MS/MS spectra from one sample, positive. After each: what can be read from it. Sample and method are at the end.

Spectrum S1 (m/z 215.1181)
68.0502=5.4 (C4H6N+)
70.0656=4.3 (C4H8N+)
120.0808=4.1 (C8H10N+ (loss of C5H5NO))
139.0870=6.4 (C7H11N2O+ (loss of C6H4))
160.1124=10.2 (C11H14N+ (loss of C2HNO))
170.0964=11.5 (C12H12N+ (loss of CH3NO))
187.1231=100.0 (C12H15N2+ (loss of CO))
197.1069=7.4 (C13H13N2+ (loss of H2O))
198.0916=3.7
215.1181=84.3 (precursor)
Call: Composition C13H15N2O+; not identified further. It comes off at 3.2 min.

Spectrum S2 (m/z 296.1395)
74.0970=20.1
121.0648=9.8 (C8H9O+)
218.8675=8.6
224.1180=20.2 (C14H14N3+ (loss of C3H4O2))
231.8407=3.2
232.8986=3.1
250.1061=6.0
250.1340=100.0 (C16H16N3+ (loss of CH2O2))
278.1298=35.7 (C17H16N3O+ (loss of H2O))
296.1396=88.6 (precursor)
Call: Likely formula C17H17N3O2 ([M+H]+, ion C17H18N3O2+). It comes off at 3.2 min.

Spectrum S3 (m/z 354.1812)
68.0502=24.0 (C4H6N+)
70.0659=9.4 (C4H8N+)
74.0972=16.3 (C4H12N+)
86.0970=36.2 (C5H12N+)
153.1386=26.5 (C9H17N2+)
181.1336=100.0 (C10H17N2O+)
209.1286=26.4 (C11H17N2O2+)
217.7655=19.7
232.1449=26.9 (C13H18N3O+)
260.1395=15.8 (C14H18N3O2+ (loss of C6H6O))
Call: Likely formula C20H23N3O3 ([M+H]+, ion C20H24N3O3+). It comes off at 3.2 min.

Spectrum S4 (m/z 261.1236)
70.0658=88.8 (C4H8N+ pyrrolinium (proline/pyrrolidine immonium))
98.0605=27.4 (C5H8NO+)
107.0495=28.4 (C7H7O+ hydroxybenzyl)
120.0811=19.7
136.0758=100.0 (C8H10NO+ tyrosine immonium)
147.0558=9.9
155.0816=15.4 (C7H11N2O2+ (*C1N=C(O)C2CCCN2C1=O))
160.0632=7.6
215.1180=20.2
261.1244=50.4 (precursor)
Call: Neutral formula C14H16N2O3 ([M+H]+); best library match cyclo(tyrosyl-prolyl), SMILES O=C1C(Cc2ccc(O)cc2)N=C(O)C2CCCN12. Class: Carboxylic acids and derivatives. It comes off at 3.2 min.

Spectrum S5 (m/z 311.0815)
74.0970=24.1
92.0499=12.4 (C6H6N+)
108.0448=45.3 (C6H6NO+)
156.0116=68.6 (C6H6NO2S+)
156.0769=100.0 (C6H10N3O2+)
159.9695=11.0
218.0224=15.0
245.1025=21.6
265.0971=25.2
311.0808=73.0 (precursor)
Call: Level 3: C12H14N4O4S | [M+H]+ | Sulfadimethoxine or isomer | c1(NS(=O)(=O)c2ccc(N)cc2)cc(OC)nc(OC)n1 Could also be Sulfadoxine (COc1ncnc(NS(=O)(=O)c2ccc(N)cc2)c1OC). (Benzenoids / Benzene and substituted derivatives). It comes off at 3.2 min.

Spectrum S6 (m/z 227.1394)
86.0604=10.0 (C4H8NO+)
86.0970=100.0 (C5H12N+)
100.1124=29.1 (C6H14N+)
114.0553=13.0 (C5H8NO2+)
114.0917=11.3 (C6H12NO+)
154.1596=6.3
181.1333=8.3 (C10H17N2O+ (loss of CH2O2))
182.1535=6.8
209.1647=5.0
227.1395=20.3 (precursor)
Call: Likely formula C11H18N2O3 ([M+H]+, ion C11H19N2O3+). Likely class: Carboxylic acids and derivatives. It comes off at 3.2 min.
Ranked candidates for C11H18N2O3 [M+H]+: cyclo(L-Leu-L-4-Hyp), CC(C)CC1NC(=O)C2CC(O)CN2C1=O, p=15% | CC(C)CC1NC(=O)C2C(O)CCN2C1=O, p=11% | CCC(C)C1NC(=O)C2CC(O)CN2C1=O, p=6% | CCC(C)C1NC(=O)C2C(O)CCN2C1=O, p=4% | CC(C)CC1N=C(O)C2CCC(O)N2C1=O, p=3% | something else, p=61%

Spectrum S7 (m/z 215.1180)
68.0500=3.2
70.0656=3.0
74.0969=3.9
105.0700=2.9
130.0651=4.0
139.0865=5.4 (C7H11N2O+ (loss of C6H4))
160.1124=10.3 (C11H14N+ (loss of C2HNO))
170.0968=9.2 (C12H12N+ (loss of CH3NO))
187.1231=100.0 (C12H15N2+ (loss of CO))
215.1182=94.3 (precursor)
Call: Composition C13H15N2O+; not identified further. Co-elutes with S4, which gives this ion as a fragment: possibly formed in the source. It comes off at 3.3 min.

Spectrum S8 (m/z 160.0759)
55.9350=3.8
56.9428=6.8
72.9378=13.9
90.9480=7.3
113.9639=32.4
118.0654=80.2 (C8H8N+ (loss of C2H2O))
131.9744=26.4
132.0810=5.5 (C9H10N+ (loss of CO))
149.9845=3.2
160.0757=100.0 (precursor)
Call: Likely formula C10H9NO ([M+H]+, ion C10H10NO+). Likely class: Indoles and derivatives. It comes off at 3.3 min.
Ranked candidates for C10H9NO [M+H]+: 3-Acetylindole, CC(=O)c1c[nH]c2ccccc12, p=15% | Indole-3-acetaldehyde, O=CCc1c[nH]c2ccccc12, p=7% | something else, p=78%

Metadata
Sample origin: Bacillus subtilis
Run details: treatment: sulfadimethoxine
Data set: ChemProp2-Xenobiotic Metabolism
Tags: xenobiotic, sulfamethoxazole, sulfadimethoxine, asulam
